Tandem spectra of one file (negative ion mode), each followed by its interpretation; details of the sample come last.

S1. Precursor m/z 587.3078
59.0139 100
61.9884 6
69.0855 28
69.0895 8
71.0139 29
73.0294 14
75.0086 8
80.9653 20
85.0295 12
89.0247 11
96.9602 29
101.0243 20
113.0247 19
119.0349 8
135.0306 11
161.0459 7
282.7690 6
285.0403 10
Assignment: Likely formula C29H48O12 ([M-H]-, ion C29H47O12-). Likely class: Prenol lipids. Energy setting: 27.5.
Annotated peaks: 59.0139 = C2H3O2-; 71.0139 = C3H3O2-; 73.0294 = C3H5O2-; 75.0086 = C2H3O3-; 85.0295 = C4H5O2-; 89.0247 = C3H5O3-; 101.0243 = C4H5O3-; 113.0247 = C5H5O3-; 119.0349 = C4H7O4-; 135.0306 = C4H7O5-; 161.0459 = C6H9O5-; 285.0403 = C15H9O6-

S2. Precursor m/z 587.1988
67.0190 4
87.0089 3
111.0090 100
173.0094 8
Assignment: Ion formula C26H35O15-; adduct and structure open. Energy setting: 27.5.
Annotated peaks: 111.0090 = C5H3O3-; 173.0094 = C6H5O6-

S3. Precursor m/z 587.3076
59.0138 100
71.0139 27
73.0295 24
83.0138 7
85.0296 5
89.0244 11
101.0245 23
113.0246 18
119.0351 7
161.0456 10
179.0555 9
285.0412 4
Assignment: Ion formula C29H47O12-; adduct and structure open. Energy setting: 27.5.
Annotated peaks: 59.0138 = C2H3O2-; 71.0139 = C3H3O2-; 73.0295 = C3H5O2-; 83.0138 = C4H3O2-; 85.0296 = C4H5O2-; 89.0244 = C3H5O3-; 101.0245 = C4H5O3-; 113.0246 = C5H5O3-; 119.0351 = C4H7O4-; 161.0456 = C6H9O5-

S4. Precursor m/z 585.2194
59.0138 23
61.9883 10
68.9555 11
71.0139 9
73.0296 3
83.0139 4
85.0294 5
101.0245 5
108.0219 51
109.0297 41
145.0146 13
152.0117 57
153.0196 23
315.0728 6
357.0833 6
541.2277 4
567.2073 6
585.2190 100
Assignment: Ion formula C27H37O14-; adduct and structure open. Energy setting: 27.5.
Annotated peaks: 59.0138 = C2H3O2-; 71.0139 = C3H3O2-; 73.0296 = C3H5O2-; 83.0139 = C4H3O2-; 85.0294 = C4H5O2-; 101.0245 = C4H5O3-; 108.0219 = C6H4O2-•; 109.0297 = C6H5O2-; 145.0146 = C5H5O5-; 152.0117 = C7H4O4-•; 153.0196 = C7H5O4-; 315.0728 = C13H15O9-; 357.0833 = C15H17O10-; 585.2190 = precursor

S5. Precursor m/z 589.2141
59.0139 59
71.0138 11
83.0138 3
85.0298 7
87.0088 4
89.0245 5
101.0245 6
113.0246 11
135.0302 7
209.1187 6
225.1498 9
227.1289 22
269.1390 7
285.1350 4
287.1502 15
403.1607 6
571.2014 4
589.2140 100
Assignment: Ion formula probably C26H37O15-. Energy setting: 27.5.
Annotated peaks: 59.0139 = C2H3O2-; 71.0138 = C3H3O2-; 83.0138 = C4H3O2-; 85.0298 = C4H5O2-; 87.0088 = C3H3O3-; 89.0245 = C3H5O3-; 101.0245 = C4H5O3-; 113.0246 = C5H5O3-; 135.0302 = C4H7O5-; 209.1187 = C12H17O3-; 225.1498 = C13H21O3-; 227.1289 = C12H19O4-; 285.1350 = C14H21O6-; 287.1502 = C14H23O6-; 403.1607 = C18H27O10-; 589.2140 = precursor

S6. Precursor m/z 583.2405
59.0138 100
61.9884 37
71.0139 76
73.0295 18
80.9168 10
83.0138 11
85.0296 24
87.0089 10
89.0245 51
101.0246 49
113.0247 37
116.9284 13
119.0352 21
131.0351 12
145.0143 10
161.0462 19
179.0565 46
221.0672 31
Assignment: Ion formula C28H39O13-; adduct and structure open. Energy setting: 27.5.
Annotated peaks: 59.0138 = C2H3O2-; 71.0139 = C3H3O2-; 73.0295 = C3H5O2-; 83.0138 = C4H3O2-; 85.0296 = C4H5O2-; 87.0089 = C3H3O3-; 89.0245 = C3H5O3-; 101.0246 = C4H5O3-; 113.0247 = C5H5O3-; 119.0352 = C4H7O4-; 131.0351 = C5H7O4-; 145.0143 = C5H5O5-; 161.0462 = C6H9O5-; 179.0565 = C6H11O6-; 221.0672 = C8H13O7-

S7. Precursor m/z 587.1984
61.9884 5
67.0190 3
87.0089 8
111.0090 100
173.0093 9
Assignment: Ion formula C26H35O15-; adduct and structure open. Energy setting: 27.5.
Annotated peaks: 87.0089 = C3H3O3-; 111.0090 = C5H3O3-; 173.0093 = C6H5O6-

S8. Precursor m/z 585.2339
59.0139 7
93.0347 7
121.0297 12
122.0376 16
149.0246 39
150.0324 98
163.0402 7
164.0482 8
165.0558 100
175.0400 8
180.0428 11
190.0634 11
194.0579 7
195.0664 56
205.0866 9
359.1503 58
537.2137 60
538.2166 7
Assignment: Likely formula C31H38O11 ([M-H]-, ion C31H37O11-). Energy setting: 27.5.
Annotated peaks: 59.0139 = C2H3O2-; 93.0347 = C6H5O-; 121.0297 = C7H5O2-; 122.0376 = C7H6O2-•; 149.0246 = C8H5O3-; 150.0324 = C8H6O3-•; 163.0402 = C9H7O3-; 165.0558 = C9H9O3-; 175.0400 = C10H7O3-; 180.0428 = C9H8O4-•; 190.0634 = C11H10O3-•; 195.0664 = C10H11O4-; 205.0866 = C12H13O3-; 359.1503 = C20H23O6-; 537.2137 = C30H33O9- (CH4O2 lost)
Chance of each structure for C31H38O11 [M-H]-: COc1cc(C(O)C(CO)Oc2c(OC)cc(C3Oc4c(OC)cc(CCCO)cc4C3CO)cc2OC)ccc1O 28%; none of these 72%

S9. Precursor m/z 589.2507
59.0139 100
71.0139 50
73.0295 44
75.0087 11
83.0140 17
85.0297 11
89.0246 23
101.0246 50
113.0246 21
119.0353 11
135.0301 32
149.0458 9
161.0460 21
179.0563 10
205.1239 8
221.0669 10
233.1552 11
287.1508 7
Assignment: Ion formula C27H41O14-; adduct and structure open. Energy setting: 27.5.
Annotated peaks: 59.0139 = C2H3O2-; 71.0139 = C3H3O2-; 73.0295 = C3H5O2-; 75.0087 = C2H3O3-; 83.0140 = C4H3O2-; 85.0297 = C4H5O2-; 89.0246 = C3H5O3-; 101.0246 = C4H5O3-; 113.0246 = C5H5O3-; 119.0353 = C4H7O4-; 135.0301 = C4H7O5-; 149.0458 = C5H9O5-; 161.0460 = C6H9O5-; 179.0563 = C6H11O6-; 205.1239 = C13H17O2-; 221.0669 = C8H13O7-; 233.1552 = C15H21O2-; 287.1508 = C14H23O6-

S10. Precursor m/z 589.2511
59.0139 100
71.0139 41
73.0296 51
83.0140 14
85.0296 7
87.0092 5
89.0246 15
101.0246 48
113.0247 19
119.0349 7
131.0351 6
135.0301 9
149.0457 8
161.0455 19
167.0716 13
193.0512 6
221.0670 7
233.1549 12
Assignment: Ion formula C27H41O14-; adduct and structure open. Energy setting: 27.5.
Annotated peaks: 59.0139 = C2H3O2-; 71.0139 = C3H3O2-; 73.0296 = C3H5O2-; 83.0140 = C4H3O2-; 85.0296 = C4H5O2-; 87.0092 = C3H3O3-; 89.0246 = C3H5O3-; 101.0246 = C4H5O3-; 113.0247 = C5H5O3-; 119.0349 = C4H7O4-; 131.0351 = C5H7O4-; 135.0301 = C4H7O5-; 149.0457 = C5H9O5-; 161.0455 = C6H9O5-; 167.0716 = C9H11O3-; 193.0512 = C10H9O4-; 221.0670 = C8H13O7-; 233.1549 = C15H21O2-

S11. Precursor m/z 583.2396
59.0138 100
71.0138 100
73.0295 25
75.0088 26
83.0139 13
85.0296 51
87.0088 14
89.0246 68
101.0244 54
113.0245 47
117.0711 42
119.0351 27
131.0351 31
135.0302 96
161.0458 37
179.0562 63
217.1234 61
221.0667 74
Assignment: Ion formula C28H39O13-; adduct and structure open. Energy setting: 27.5.
Annotated peaks: 59.0138 = C2H3O2-; 71.0138 = C3H3O2-; 73.0295 = C3H5O2-; 75.0088 = C2H3O3-; 83.0139 = C4H3O2-; 85.0296 = C4H5O2-; 87.0088 = C3H3O3-; 89.0246 = C3H5O3-; 101.0244 = C4H5O3-; 113.0245 = C5H5O3-; 117.0711 = C9H9-; 119.0351 = C4H7O4-; 131.0351 = C5H7O4-; 135.0302 = C4H7O5-; 161.0458 = C6H9O5-; 179.0562 = C6H11O6-; 217.1234 = C14H17O2-; 221.0667 = C8H13O7-

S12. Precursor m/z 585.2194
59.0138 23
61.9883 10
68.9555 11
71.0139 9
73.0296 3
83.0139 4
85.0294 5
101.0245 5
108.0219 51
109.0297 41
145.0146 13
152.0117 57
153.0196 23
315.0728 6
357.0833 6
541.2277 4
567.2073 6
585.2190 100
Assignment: Ion formula C27H37O14-; adduct and structure open. Energy setting: 27.5.
Annotated peaks: 59.0138 = C2H3O2-; 71.0139 = C3H3O2-; 73.0296 = C3H5O2-; 83.0139 = C4H3O2-; 85.0294 = C4H5O2-; 101.0245 = C4H5O3-; 108.0219 = C6H4O2-•; 109.0297 = C6H5O2-; 145.0146 = C5H5O5-; 152.0117 = C7H4O4-•; 153.0196 = C7H5O4-; 315.0728 = C13H15O9-; 357.0833 = C15H17O10-; 585.2190 = precursor

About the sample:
Source given for the study: Platycodon grandiflorus
MS platform: Q Exactive
Project: Reference metabolome of Platycodon grandiflorus, several tissues, redundant spectra removed
